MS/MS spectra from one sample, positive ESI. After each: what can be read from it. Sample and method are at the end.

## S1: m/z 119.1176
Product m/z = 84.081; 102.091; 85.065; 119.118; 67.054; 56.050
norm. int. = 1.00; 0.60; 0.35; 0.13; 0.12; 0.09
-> Likely formula C5H14N2O ([M+H]+, ion C5H15N2O+). (p = 0.80). It comes off at 0.6 min.
Peaks:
- 56.050: C3H6N+
- 84.081: C5H10N+
- 102.091: C5H12NO+
- 119.118: precursor
Candidates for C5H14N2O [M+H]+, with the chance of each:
- 3-Hydroxycadaverine, NCCC(O)CCN: 10%
- 1,4-diaminopentan-3-ol, CC(N)C(O)CCN: 4%
- other: 86%

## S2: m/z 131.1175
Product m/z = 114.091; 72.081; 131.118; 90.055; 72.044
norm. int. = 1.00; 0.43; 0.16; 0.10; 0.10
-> Ion formula C6H15N2O+; adduct and structure open. Class: Carboximidic acids and derivatives. (p = 1.00). It comes off at 0.7 min.
Peaks:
- 72.044: C3H6NO+
- 72.081: C4H10N+
- 114.091: C6H12NO+
- 131.118: precursor

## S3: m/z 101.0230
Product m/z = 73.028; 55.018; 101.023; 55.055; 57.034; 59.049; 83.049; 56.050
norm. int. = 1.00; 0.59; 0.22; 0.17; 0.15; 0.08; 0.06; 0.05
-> Ion formula C4H5O3+; adduct and structure open. (p = 1.00). It comes off at 1.3 min.
Peaks:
- 55.018: C3H3O+
- 57.034: C3H5O+
- 73.028: C3H5O2+
- 101.023: precursor
Candidates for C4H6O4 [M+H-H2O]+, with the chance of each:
- Succinic acid, O=C(O)CCC(=O)O: 30%
- Methylmalonic acid, CC(C(=O)O)C(=O)O: 6%
- other: 64%

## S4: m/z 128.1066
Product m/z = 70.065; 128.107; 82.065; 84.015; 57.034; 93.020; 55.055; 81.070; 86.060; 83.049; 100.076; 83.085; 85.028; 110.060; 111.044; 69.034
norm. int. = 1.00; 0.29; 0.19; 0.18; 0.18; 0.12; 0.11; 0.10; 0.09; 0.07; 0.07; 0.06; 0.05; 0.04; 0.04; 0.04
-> Ion formula C7H14NO+; adduct and structure open. (p = 0.97). It comes off at 1.3 min.
Peaks:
- 55.055: C4H7+
- 57.034: C3H5O+
- 69.034: C4H5O+
- 70.065: C4H8N+
- 81.070: C6H9+
- 82.065: C5H8N+
- 83.049: C5H7O+
- 83.085: C6H11+
- 86.060: C4H8NO+
- 100.076: C5H10NO+
- 128.107: precursor

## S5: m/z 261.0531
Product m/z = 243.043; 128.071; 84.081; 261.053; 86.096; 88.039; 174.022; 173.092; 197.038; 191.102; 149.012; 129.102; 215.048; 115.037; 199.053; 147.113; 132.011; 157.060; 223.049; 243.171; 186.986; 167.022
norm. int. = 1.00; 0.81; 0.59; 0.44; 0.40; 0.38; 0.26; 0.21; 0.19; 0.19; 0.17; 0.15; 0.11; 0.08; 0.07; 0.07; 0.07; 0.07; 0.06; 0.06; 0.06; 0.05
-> Ion formula probably C9H13N2O5S+. (p = 0.65). It comes off at 1.6 min.
Peaks:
- 84.081: C5H10N+
- 88.039: C3H6NO2+
- 128.071: C6H10NO2+
- 129.102: C6H13N2O+
- 132.011: C4H6NO2S+
- 157.060: C6H9N2O3+
- 173.092: C7H13N2O3+
- 174.022: C6H8NO3S+
- 197.038: C8H9N2O2S+
- 199.053: C8H11N2O2S+
- 215.048: C8H11N2O3S+
- 243.043: C9H11N2O4S+
- 261.053: precursor

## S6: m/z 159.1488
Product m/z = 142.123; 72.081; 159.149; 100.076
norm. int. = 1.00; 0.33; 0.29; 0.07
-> Likely formula C8H18N2O ([M+H]+, ion C8H19N2O+). Class: Carboximidic acids and derivatives. (p = 0.98). It comes off at 1.7 min.
Peaks:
- 72.081: C4H10N+
- 100.076: C5H10NO+
- 142.123: C8H16NO+
- 159.149: precursor
Candidates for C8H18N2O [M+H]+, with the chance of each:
- CCC=C(O)NCCCCN (in silico): 12%
- other: 88%

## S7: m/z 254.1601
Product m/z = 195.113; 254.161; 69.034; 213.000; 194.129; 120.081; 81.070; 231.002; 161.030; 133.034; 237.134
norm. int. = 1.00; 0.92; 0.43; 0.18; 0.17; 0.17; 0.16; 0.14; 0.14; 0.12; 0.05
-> Ion formula C11H20N5O2+; adduct and structure open. (p = 0.93). It comes off at 2.0 min.
Peaks:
- 69.034: C4H5O+
- 81.070: C6H9+
- 120.081: C8H10N+
- 194.129: C10H16N3O+
- 195.113: C10H15N2O2+
- 237.134: C11H17N4O2+
- 254.161: precursor

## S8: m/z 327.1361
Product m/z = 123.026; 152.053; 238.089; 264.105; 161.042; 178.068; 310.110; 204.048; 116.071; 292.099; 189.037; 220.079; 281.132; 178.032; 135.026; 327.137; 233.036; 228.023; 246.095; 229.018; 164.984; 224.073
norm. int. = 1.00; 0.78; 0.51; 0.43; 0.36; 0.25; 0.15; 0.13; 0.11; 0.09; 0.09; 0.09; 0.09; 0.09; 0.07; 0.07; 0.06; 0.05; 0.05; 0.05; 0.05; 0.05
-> Ion formula probably C15H23N2O4S+. (p = 0.80). It comes off at 2.3 min.
Peaks:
- 116.071: C5H10NO2+
- 123.026: C7H7S+
- 135.026: C8H7S+
- 152.053: C8H10NS+
- 161.042: C10H9S+
- 178.032: C9H8NOS+
- 178.068: C10H12NS+
- 220.079: C12H14NOS+
- 224.073: C11H14NO2S+
- 238.089: C12H16NO2S+
- 246.095: C14H16NOS+
- 264.105: C14H18NO2S+
- 281.132: C14H21N2O2S+
- 292.099: C15H18NO3S+
- 310.110: C15H20NO4S+
- 327.137: precursor

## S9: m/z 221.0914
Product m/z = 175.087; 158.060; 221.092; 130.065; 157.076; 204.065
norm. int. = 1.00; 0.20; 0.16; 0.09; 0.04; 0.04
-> Likely formula C11H12N2O3 ([M+H]+, ion C11H13N2O3+). (p = 0.96). It comes off at 2.3 min.
Peaks:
- 130.065: C9H8N+
- 157.076: C10H9N2+
- 158.060: C10H8NO+
- 175.087: C10H11N2O+
- 204.065: C11H10NO3+
- 221.092: precursor
Candidates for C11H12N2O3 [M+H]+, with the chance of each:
- Oxindolylalanine, NC(CC1C(=O)Nc2ccccc21)C(=O)O: 38%
- O=C(O)C1CC2c3ccccc3NOC2N1: 4%
- 2-(3-amino-2-oxo-3,4-dihydro-1H-quinolin-4-yl)acetic acid, NC1C(=O)Nc2ccccc2C1CC(=O)O: 4%
- O=C(O)C1CC2(O)c3ccccc3NC2N1: 3%
- other: 51%

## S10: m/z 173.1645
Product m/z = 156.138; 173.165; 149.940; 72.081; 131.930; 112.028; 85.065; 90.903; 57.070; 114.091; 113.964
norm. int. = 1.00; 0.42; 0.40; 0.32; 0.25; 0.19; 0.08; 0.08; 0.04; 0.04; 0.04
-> Likely formula C9H20N2O ([M+H]+, ion C9H21N2O+). Class: Carboximidic acids and derivatives. (p = 0.97). It comes off at 2.4 min.
Peaks:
- 57.070: C4H9+
- 72.081: C4H10N+
- 85.065: C5H9O+
- 114.091: C6H12NO+
- 156.138: C9H18NO+
- 173.165: precursor

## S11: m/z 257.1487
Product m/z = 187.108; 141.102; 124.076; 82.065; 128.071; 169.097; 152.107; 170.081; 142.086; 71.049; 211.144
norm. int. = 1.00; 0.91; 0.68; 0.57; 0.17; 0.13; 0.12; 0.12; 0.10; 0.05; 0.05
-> Likely formula C12H20N2O4 ([M+H]+, ion C12H21N2O4+). (p = 0.91). It comes off at 2.5 min.
Peaks:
- 71.049: C4H7O+
- 82.065: C5H8N+
- 124.076: C7H10NO+
- 128.071: C6H10NO2+
- 141.102: C7H13N2O+
- 142.086: C7H12NO2+
- 152.107: C9H14NO+
- 169.097: C8H13N2O2+
- 170.081: C8H12NO3+
- 187.108: C8H15N2O3+
- 211.144: C11H19N2O2+
Candidates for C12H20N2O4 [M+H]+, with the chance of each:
- CCCC(=O)NC(CC=CCNC(C)=O)C(=O)O (in silico): 13%
- other: 87%

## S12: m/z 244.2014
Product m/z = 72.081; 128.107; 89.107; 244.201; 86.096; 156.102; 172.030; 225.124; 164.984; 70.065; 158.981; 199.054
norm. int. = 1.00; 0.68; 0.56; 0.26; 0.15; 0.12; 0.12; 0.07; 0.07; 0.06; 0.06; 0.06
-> Likely formula C12H25N3O2 ([M+H]+, ion C12H26N3O2+). Class: Carboxylic acids and derivatives. (p = 0.97). It comes off at 2.6 min.
Peaks:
- 70.065: C4H8N+
- 72.081: C4H10N+
- 86.096: C5H12N+
- 89.107: C4H13N2+
- 128.107: C7H14NO+
- 156.102: C8H14NO2+
- 244.201: precursor
Candidates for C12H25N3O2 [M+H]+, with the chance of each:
- CC(=O)NC(CC(C)C)C(=O)NCCCCN (in silico): 12%
- CCC(C)C(NC(C)=O)C(=O)NCCCCN (in silico): 6%
- other: 82%

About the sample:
Species: Panthera leo
Acquired on: Q Exactive
Preparation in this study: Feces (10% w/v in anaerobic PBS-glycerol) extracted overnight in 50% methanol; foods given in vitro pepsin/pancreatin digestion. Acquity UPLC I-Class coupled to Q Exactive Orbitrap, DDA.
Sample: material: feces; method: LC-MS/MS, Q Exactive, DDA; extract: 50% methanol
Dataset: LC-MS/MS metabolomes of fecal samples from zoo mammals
Keywords: Feces
